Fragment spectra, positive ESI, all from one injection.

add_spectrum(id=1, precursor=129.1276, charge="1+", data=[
    (129.1273,3,"C8H17O+ precursor"),
    (115.0147,4),
    (111.1170,14,"C8H15+"),
    (111.0805,10),
    (88.9690,5),
    (85.1013,3),
    (83.0859,28,"C6H11+"),
    (73.0653,14,"C4H9O+"),
    (71.0859,8,"C5H11+"),
    (70.0736,5),
    (70.0657,3),
    (69.0704,100,"C5H9+"),
    (67.0546,3),
    (59.0498,19,"C3H7O+"),
    (57.0705,15,"C4H9+"),
    (55.9350,20),
    (55.0549,39,"C4H7+"),
    (53.9398,3)
])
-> Likely formula C8H16O ([M+H]+, ion C8H17O+). RT = 412 s.
Ranked candidates for C8H16O [M+H]+: 1-Octen-3-ol, C=CC(O)CCCCC (0.09); 2,5-dimethylhexanal, CC(C)CCC(C)C=O (0.04); 2-methylheptanal, CCCCCC(C)C=O (0.03); other (0.84)

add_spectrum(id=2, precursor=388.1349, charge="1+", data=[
    (388.1353,20,"C15H22N3O9+ precursor"),
    (370.1229,12),
    (342.1291,16,"C14H20N3O7+"),
    (325.1015,8),
    (259.0928,65,"C10H15N2O6+"),
    (241.0818,30,"C10H13N2O5+"),
    (214.0711,8,"C9H12NO5+"),
    (213.0877,11,"C9H13N2O4+"),
    (196.0610,9,"C9H10NO4+"),
    (168.0662,12,"C8H10NO3+"),
    (147.0763,11,"C5H11N2O3+"),
    (130.0499,100,"C5H8NO3+"),
    (129.1027,7,"C6H13N2O+"),
    (102.0553,41,"C4H8NO2+"),
    (86.0966,15,"C5H12N+"),
    (84.0448,35,"C4H6NO+"),
    (72.0815,8,"C4H10N+"),
    (70.0654,11,"C4H8N+")
])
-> The ion is C15H22N3O9+. Likely class: Carboxylic acids and derivatives. RT = 416 s

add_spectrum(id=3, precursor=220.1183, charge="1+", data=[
    (220.1180,56,"C9H18NO5+ precursor"),
    (202.1076,40,"C9H16NO4+"),
    (193.1589,27),
    (184.0972,25,"C9H14NO3+"),
    (175.1482,13),
    (165.0907,12),
    (153.0903,7),
    (137.0963,11),
    (121.0649,9),
    (120.0809,9),
    (116.0348,15,"C4H6NO3+"),
    (111.0808,16),
    (109.1016,7),
    (90.0553,100,"C3H8NO2+"),
    (83.0861,6),
    (72.0449,6,"C3H6NO+"),
    (69.0705,6,"C5H9+"),
    (57.0705,26)
])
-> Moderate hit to pantothenic acid, CC(C)(CO)C(O)C(=O)NCCC(=O)O; C9H17NO5 as [M+H]+. The formula is firmer than the structure. (Organic oxygen compounds / Organooxygen compounds). RT = 418 s

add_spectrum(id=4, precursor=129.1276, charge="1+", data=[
    (129.1268,3,"C8H17O+ precursor"),
    (115.0146,6),
    (111.1169,16,"C8H15+"),
    (111.0806,9),
    (88.9688,3),
    (85.1019,3),
    (83.0859,29,"C6H11+"),
    (83.0496,4),
    (73.0652,13,"C4H9O+"),
    (71.0860,10,"C5H11+"),
    (70.0736,3),
    (69.0704,100,"C5H9+"),
    (68.9976,4),
    (59.0497,18,"C3H7O+"),
    (57.0706,12,"C4H9+"),
    (55.9351,17),
    (55.0549,39,"C4H7+"),
    (53.0388,3)
])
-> Likely formula C8H16O ([M+H]+, ion C8H17O+). RT = 418 s.
Ranked candidates for C8H16O [M+H]+: 1-Octen-3-ol, C=CC(O)CCCCC (0.09); 2,5-dimethylhexanal, CC(C)CCC(C)C=O (0.04); 2-methylheptanal, CCCCCC(C)C=O (0.03); other (0.84)

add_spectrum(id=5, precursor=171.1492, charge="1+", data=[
    (171.1491,100,"C9H19N2O+ precursor"),
    (153.1269,1),
    (144.9657,2),
    (126.9554,1),
    (125.1325,2),
    (121.9500,1),
    (111.0806,2,"C7H11O+"),
    (97.1015,2,"C7H13+"),
    (90.0743,1),
    (89.0713,54,"C3H9N2O+"),
    (83.0860,11,"C6H11+"),
    (73.0652,1),
    (72.0449,26,"C3H6NO+"),
    (71.0860,1),
    (69.0704,9,"C5H9+"),
    (57.0704,2,"C4H9+"),
    (55.0549,4,"C4H7+")
])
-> Likely formula C9H18N2O ([M+H]+, ion C9H19N2O+). RT = 419 s.
Ranked candidates for C9H18N2O [M+H]+: 3-Cyclohexyl-1,1-dimethylurea, CN(C)C(=O)NC1CCCCC1 (0.49); other (0.51)

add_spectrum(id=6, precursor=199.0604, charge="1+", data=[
    (199.0600,8,"C9H11O5+ precursor"),
    (167.0338,22,"C8H7O4+"),
    (157.1011,2),
    (157.0495,7,"C7H9O4+"),
    (155.0702,2),
    (140.0423,4),
    (139.0389,100,"C7H7O3+"),
    (135.0079,1),
    (121.1004,2),
    (111.1169,14),
    (109.0286,5,"C6H5O2+"),
    (97.1015,2),
    (95.0494,23,"C6H7O+"),
    (83.0859,3),
    (69.0704,18,"C5H9+"),
    (67.0546,1),
    (57.0706,1),
    (55.0550,4)
])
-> Likely formula C9H10O5 ([M+H]+, ion C9H11O5+). RT = 421 s

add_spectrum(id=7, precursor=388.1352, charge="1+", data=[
    (388.1315,21,"C15H22N3O9+ precursor"),
    (370.1234,10),
    (342.1306,19,"C14H20N3O7+"),
    (325.1040,11,"C14H17N2O7+"),
    (324.1171,5),
    (259.0923,75,"C10H15N2O6+"),
    (241.0815,35,"C10H13N2O5+"),
    (214.0712,14,"C9H12NO5+"),
    (213.0873,14,"C9H13N2O4+"),
    (196.0603,16,"C9H10NO4+"),
    (195.0765,6,"C9H11N2O3+"),
    (168.0651,14,"C8H10NO3+"),
    (147.0763,9,"C5H11N2O3+"),
    (130.0499,100,"C5H8NO3+"),
    (102.0552,47,"C4H8NO2+"),
    (86.0968,12,"C5H12N+"),
    (84.0810,6,"C5H10N+"),
    (84.0447,30,"C4H6NO+")
])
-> The ion is C15H22N3O9+. Likely class: Carboxylic acids and derivatives. RT = 423 s

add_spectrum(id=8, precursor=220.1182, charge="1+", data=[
    (220.1176,60,"C9H18NO5+ precursor"),
    (202.1076,42,"C9H16NO4+"),
    (193.1590,26),
    (184.0965,22,"C9H14NO3+"),
    (175.1483,7),
    (165.0907,15),
    (153.0910,9),
    (151.0746,4),
    (142.0865,6,"C7H12NO2+"),
    (137.0959,11),
    (133.1009,5),
    (121.0652,9),
    (116.0343,14,"C4H6NO3+"),
    (111.0806,13),
    (109.1015,6),
    (90.0554,100,"C3H8NO2+"),
    (83.0857,6),
    (57.0706,18)
])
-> Tentative: pantothenic acid (C9H17NO5, [M+H]+), CC(C)(CO)C(O)C(=O)NCCC(=O)O, or a close isomer. Belongs to Organic oxygen compounds / Organooxygen compounds. RT = 424 s

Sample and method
Organism or sample type: Pavona decussata
Instrument: ThermoTM Q-ExactiveTM mass spectrometer
Preparation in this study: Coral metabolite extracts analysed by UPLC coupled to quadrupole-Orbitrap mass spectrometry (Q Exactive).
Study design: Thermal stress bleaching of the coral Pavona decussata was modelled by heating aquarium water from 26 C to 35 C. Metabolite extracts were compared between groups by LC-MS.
This injection: material: coral
Data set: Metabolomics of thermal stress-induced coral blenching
